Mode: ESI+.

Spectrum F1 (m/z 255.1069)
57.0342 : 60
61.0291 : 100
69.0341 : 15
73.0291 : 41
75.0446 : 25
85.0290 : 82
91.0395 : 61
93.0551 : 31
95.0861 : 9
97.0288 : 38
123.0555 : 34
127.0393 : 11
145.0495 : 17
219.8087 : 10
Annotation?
Ion C9H19O8+, likely [M+H]+ of C9H18O8; structure open. RT 2.4 min.
Annotated peaks: 57.0342 C3H5O+; 61.0291 C2H5O2+; 69.0341 C4H5O+; 73.0291 C3H5O2+; 75.0446 C3H7O2+; 85.0290 C4H5O2+; 91.0395 C3H7O3+; 93.0551 C3H9O3+; 95.0861 C7H11+; 97.0288 C5H5O2+; 127.0393 C6H7O3+; 145.0495 C6H9O4+
Structure candidates for C9H18O8 [M+H]+, most likely first: OCC(O)COC1OC(CO)C(O)C(O)C1O: 0.18; 2-(alpha-galactosyl)glycerol, OCC(CO)OC1OC(CO)C(O)C(O)C1O: 0.12; something else: 0.70

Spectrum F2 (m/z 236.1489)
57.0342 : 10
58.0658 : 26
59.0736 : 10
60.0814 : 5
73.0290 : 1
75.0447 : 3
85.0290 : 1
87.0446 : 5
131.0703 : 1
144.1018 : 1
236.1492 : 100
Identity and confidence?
Composition C10H22NO5+; not identified further. Class: Carboxylic acids and derivatives. RT 2.4 min.
Annotated peaks: 57.0342 C3H5O+; 58.0658 C3H8N+; 60.0814 C3H10N+; 75.0447 C3H7O2+; 85.0290 C4H5O2+; 87.0446 C4H7O2+; 236.1492 C10H22NO5+ (precursor)

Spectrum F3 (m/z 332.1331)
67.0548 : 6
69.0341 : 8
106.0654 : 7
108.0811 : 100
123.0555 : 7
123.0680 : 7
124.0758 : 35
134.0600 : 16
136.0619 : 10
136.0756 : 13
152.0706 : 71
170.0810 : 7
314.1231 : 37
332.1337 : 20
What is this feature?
Composition C14H22NO8+; not identified further. Class: Pyridines and derivatives. RT 4.5 min.
Annotated peaks: 67.0548 C5H7+; 69.0341 C4H5O+; 106.0654 C7H8N+; 108.0811 C7H10N+; 124.0758 C7H10NO+; 134.0600 C8H8NO+; 136.0619 C4H10NO4+; 136.0756 C8H10NO+; 152.0706 C8H10NO2+; 170.0810 C8H12NO3+; 314.1231 C14H20NO7+ (loss of H2O); 332.1337 C14H22NO8+ (precursor)

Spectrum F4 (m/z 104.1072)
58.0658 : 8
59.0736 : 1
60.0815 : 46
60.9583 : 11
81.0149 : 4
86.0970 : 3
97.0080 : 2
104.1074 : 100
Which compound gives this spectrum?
C5H14NO, seen as [M]+; assigned to Choline, C[N+](C)(C)CCO. Class: Organonitrogen compounds. RT 4.8 min.
Annotated peaks: 58.0658 C3H8N+ dimethyliminium; 60.0815 C3H10N+ protonated trimethylamine; 86.0970 C5H12N+ (loss of H2O); 104.1074 C5H14NO+ (precursor)
Structure candidates for C5H14NO [M]+, most likely first: Choline, C[N+](C)(C)CCO: 0.90; something else: 0.10

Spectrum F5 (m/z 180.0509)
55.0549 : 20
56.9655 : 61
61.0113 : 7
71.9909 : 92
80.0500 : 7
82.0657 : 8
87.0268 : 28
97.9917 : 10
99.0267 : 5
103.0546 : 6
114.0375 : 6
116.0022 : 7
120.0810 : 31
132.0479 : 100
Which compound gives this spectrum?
Ion C6H14NOS2+, likely [M+H]+ of C6H13NOS2; structure open. RT 6.1 min.
Annotated peaks: 55.0549 C4H7+; 61.0113 C2H5S+; 71.9909 C2H2NS+; 80.0500 C5H6N+; 82.0657 C5H8N+ (loss of CH6OS2); 87.0268 C4H7S+ (loss of C2H7NOS); 99.0267 C5H7S+ (loss of CH7NOS); 114.0375 C5H8NS+ (loss of CH6OS); 132.0479 C5H10NOS+ (loss of CH4S)
Structure candidates for C6H13NOS2 [M+H]+, most likely first: N-hydroxy-5-methylsulfanylpentanethioamide, CSCCCCC(=S)NO: 0.09; CSSCCCCC=NO (in silico): 0.04; something else: 0.87

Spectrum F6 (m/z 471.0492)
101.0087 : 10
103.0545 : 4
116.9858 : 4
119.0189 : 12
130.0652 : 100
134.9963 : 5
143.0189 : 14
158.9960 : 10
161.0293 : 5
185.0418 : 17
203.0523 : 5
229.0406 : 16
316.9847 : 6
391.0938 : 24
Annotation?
[M+Na]+ of C16H20N2O9S2. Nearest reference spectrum Indolylmethyl glucosinolate, O=S(=O)(O)ON=C(Cc1c[nH]c2ccccc12)SC1OC(CO)C(O)C(O)C1O; the fit is partial, so an isomer is as likely. (Organooxygen compounds). RT 6.5 min.
Annotated peaks: 130.0652 C9H8N+; 391.0938 C16H20N2NaO6S+ (loss of SO3)

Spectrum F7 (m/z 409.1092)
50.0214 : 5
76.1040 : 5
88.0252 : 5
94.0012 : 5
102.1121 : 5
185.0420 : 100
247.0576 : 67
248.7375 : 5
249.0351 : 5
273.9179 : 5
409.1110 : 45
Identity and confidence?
Ion C17H22NaO10+, likely [M+Na]+ of C17H22O10; structure open. RT 6.6 min.
Annotated peaks: 185.0420 C6H10NaO5+; 247.0576 C11H12NaO5+; 409.1110 C17H22NaO10+ (precursor)

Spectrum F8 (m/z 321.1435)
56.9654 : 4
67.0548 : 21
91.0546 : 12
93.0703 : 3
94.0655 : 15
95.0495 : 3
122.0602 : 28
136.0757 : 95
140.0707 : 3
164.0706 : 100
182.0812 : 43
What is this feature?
Composition C16H21N2O5+; not identified further. RT 7.5 min.
Annotated peaks: 67.0548 C5H7+; 91.0546 C7H7+; 94.0655 C6H8N+; 122.0602 C7H8NO+; 136.0757 C8H10NO+; 164.0706 C9H10NO2+; 182.0812 C9H12NO3+

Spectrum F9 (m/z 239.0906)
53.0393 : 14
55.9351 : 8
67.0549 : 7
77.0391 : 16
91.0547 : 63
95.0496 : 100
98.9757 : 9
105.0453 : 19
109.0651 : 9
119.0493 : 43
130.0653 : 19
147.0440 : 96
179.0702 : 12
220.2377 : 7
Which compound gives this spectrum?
Ion C12H15O5+, likely [M+H]+ of C12H14O5; structure open. RT 7.7 min.
Annotated peaks: 53.0393 C4H5+; 67.0549 C5H7+; 77.0391 C6H5+; 91.0547 C7H7+; 95.0496 C6H7O+; 109.0651 C7H9O+; 119.0493 C8H7O+; 147.0440 C9H7O2+ (loss of C3H8O3); 179.0702 C10H11O3+ (loss of C2H4O2)

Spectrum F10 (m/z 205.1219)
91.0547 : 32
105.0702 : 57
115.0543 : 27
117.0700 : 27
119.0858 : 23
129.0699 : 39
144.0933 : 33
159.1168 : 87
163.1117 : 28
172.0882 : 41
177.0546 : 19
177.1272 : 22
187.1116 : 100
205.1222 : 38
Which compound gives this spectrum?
Composition C13H17O2+; not identified further. RT 8.3 min.
Annotated peaks: 91.0547 C7H7+; 105.0702 C8H9+; 115.0543 C9H7+ (loss of C4H10O2); 117.0700 C9H9+ (loss of C4H8O2); 119.0858 C9H11+ (loss of C4H6O2); 129.0699 C10H9+ (loss of C3H8O2); 144.0933 C11H12+•; 159.1168 C12H15+ (loss of CH2O2); 163.1117 C11H15O+ (loss of C2H2O); 172.0882 C12H12O+•; 177.1272 C12H17O+ (loss of CO); 187.1116 C13H15O+ (loss of H2O); 205.1222 C13H17O2+ (precursor)

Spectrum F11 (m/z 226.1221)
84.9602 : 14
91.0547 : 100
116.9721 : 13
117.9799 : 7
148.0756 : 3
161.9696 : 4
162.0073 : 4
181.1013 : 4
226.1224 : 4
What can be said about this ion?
Composition C15H16NO+; not identified further. Class: Benzene and substituted derivatives. RT 12.5 min.
Annotated peaks: 91.0547 C7H7+; 181.1013 C14H13+ (loss of CH3NO); 226.1224 C15H16NO+ (precursor)

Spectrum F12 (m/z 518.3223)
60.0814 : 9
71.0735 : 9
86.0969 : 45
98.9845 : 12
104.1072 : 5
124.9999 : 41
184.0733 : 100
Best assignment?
Composition C24H50NNaO7P+; not identified further. Class: Glycerophospholipids. This ion alone may not settle the call. RT 13.6 min.
Annotated peaks: 60.0814 C3H10N+; 86.0969 C5H12N+; 104.1072 C5H14NO+

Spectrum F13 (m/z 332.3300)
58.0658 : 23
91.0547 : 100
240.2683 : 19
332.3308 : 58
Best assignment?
[M]+ of C23H42N: Benzyl-dimethyl-tetradecylammonium, CCCCCCCCCCCCCC[N+](C)(C)Cc1ccccc1, or an isomer much like it. Class: Benzene and substituted derivatives. RT 13.8 min.
Annotated peaks: 58.0658 C3H8N+; 91.0547 C7H7+; 240.2683 C16H34N+ (loss of C7H8); 332.3308 C23H42N+ (precursor)
Structure candidates for C23H42N [M]+, most likely first: Benzyl-dimethyl-tetradecylammonium, CCCCCCCCCCCCCC[N+](C)(C)Cc1ccccc1: 0.47; something else: 0.53

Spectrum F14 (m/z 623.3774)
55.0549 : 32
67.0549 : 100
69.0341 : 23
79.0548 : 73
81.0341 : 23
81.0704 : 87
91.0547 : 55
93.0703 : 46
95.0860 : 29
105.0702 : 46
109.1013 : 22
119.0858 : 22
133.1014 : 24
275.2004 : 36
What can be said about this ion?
Ion formula probably C34H55O10+. RT 15.3 min.
Annotated peaks: 55.0549 C4H7+; 67.0549 C5H7+; 69.0341 C4H5O+; 79.0548 C6H7+; 81.0341 C5H5O+; 81.0704 C6H9+; 91.0547 C7H7+; 93.0703 C7H9+; 95.0860 C7H11+; 105.0702 C8H9+; 109.1013 C8H13+; 119.0858 C9H11+; 133.1014 C10H13+; 275.2004 C18H27O2+

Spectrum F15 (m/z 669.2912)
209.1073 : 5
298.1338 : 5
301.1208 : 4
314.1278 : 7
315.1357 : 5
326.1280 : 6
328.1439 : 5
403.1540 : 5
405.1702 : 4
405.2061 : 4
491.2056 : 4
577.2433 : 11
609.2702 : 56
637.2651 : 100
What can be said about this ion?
Ion C37H41N4O8+, likely [M+H]+ of C37H40N4O8; structure open. Class: Tetrapyrroles and derivatives. RT 15.4 min.
Annotated peaks: 209.1073 C14H13N2+; 298.1338 C20H16N3+; 315.1357 C17H19N2O4+; 405.1702 C25H25O5+; 577.2433 C31H35N3O8+•; 609.2702 C35H37N4O6+ (loss of C2H4O2); 637.2651 C36H37N4O7+ (loss of CH4O)

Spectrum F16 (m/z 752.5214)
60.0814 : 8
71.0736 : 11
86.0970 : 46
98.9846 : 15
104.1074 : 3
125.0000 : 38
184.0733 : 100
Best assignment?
Fragments are those of a phosphatidylcholine. Mass fits PC 34:5, C42H74NO8P, as [M+H]+. RT 15.4 min.
Annotated peaks: 60.0814 C3H10N+; 86.0970 C5H12N+; 98.9846 H4O4P+; 125.0000 C2H6O4P+; 184.0733 C5H15NO4P+

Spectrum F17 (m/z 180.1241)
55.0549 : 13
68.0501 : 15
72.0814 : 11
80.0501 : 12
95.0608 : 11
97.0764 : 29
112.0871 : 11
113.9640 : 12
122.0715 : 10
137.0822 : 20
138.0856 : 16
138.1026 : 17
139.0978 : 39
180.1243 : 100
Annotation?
Composition C8H14N5+; not identified further. RT 16.2 min.
Annotated peaks: 55.0549 C4H7+; 68.0501 C4H6N+; 72.0814 C4H10N+; 80.0501 C5H6N+; 95.0608 C5H7N2+ (loss of C3H7N3); 97.0764 C5H9N2+ (loss of C3H5N3); 112.0871 C5H10N3+ (loss of C3H4N2); 122.0715 C6H8N3+ (loss of C2H6N2); 137.0822 C6H9N4+ (loss of C2H5N); 138.1026 C7H12N3+ (loss of CH2N2); 139.0978 C6H11N4+ (loss of C2H3N); 180.1243 C8H14N5+ (precursor)

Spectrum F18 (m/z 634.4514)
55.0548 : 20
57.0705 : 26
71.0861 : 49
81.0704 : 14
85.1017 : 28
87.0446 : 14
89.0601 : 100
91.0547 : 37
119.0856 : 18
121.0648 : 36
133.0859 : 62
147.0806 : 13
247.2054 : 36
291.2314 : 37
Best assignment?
Composition C33H64NO10+; not identified further. RT 16.3 min.
Annotated peaks: 55.0548 C4H7+; 57.0705 C4H9+; 71.0861 C5H11+; 81.0704 C6H9+; 85.1017 C6H13+; 87.0446 C4H7O2+; 89.0601 C4H9O2+; 91.0547 C7H7+; 119.0856 C9H11+; 121.0648 C8H9O+; 133.0859 C6H13O3+; 147.0806 C10H11O+; 247.2054 C17H27O+

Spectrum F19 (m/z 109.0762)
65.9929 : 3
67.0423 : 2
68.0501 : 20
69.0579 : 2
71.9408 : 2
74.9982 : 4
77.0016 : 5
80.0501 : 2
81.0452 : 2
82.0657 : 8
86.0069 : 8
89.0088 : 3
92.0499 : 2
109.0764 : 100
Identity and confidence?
Composition C6H9N2+; not identified further. Possibly formed in the source. RT 16.6 min.
Annotated peaks: 68.0501 C4H6N+ (loss of C2H3N); 80.0501 C5H6N+ (loss of CH3N); 81.0452 C4H5N2+ (loss of C2H4); 82.0657 C5H8N+ (loss of HCN); 92.0499 C6H6N+ (loss of NH3); 109.0764 C6H9N2+ (precursor)

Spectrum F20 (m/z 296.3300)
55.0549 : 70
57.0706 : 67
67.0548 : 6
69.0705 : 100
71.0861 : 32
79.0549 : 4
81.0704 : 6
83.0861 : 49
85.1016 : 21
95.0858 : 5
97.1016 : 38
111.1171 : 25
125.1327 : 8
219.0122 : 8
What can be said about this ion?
Composition C20H42N+; not identified further. RT 16.8 min.
Annotated peaks: 55.0549 C4H7+; 57.0706 C4H9+; 67.0548 C5H7+; 69.0705 C5H9+; 71.0861 C5H11+; 81.0704 C6H9+; 83.0861 C6H11+; 85.1016 C6H13+; 95.0858 C7H11+; 97.1016 C7H13+; 111.1171 C8H15+; 125.1327 C9H17+

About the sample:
Source: Arabidopsis thaliana
Instrument: Q Exactive
Genotype: wild type (Col)
Material: leaves
Method: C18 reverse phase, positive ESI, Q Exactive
Setting: far-red enriched light
Time: 6 h after wounding
Treatment: wounding
Extract: methanol-water (1:1)
Study: Athaliana WT mutant 0-6h positive mode
MassIVE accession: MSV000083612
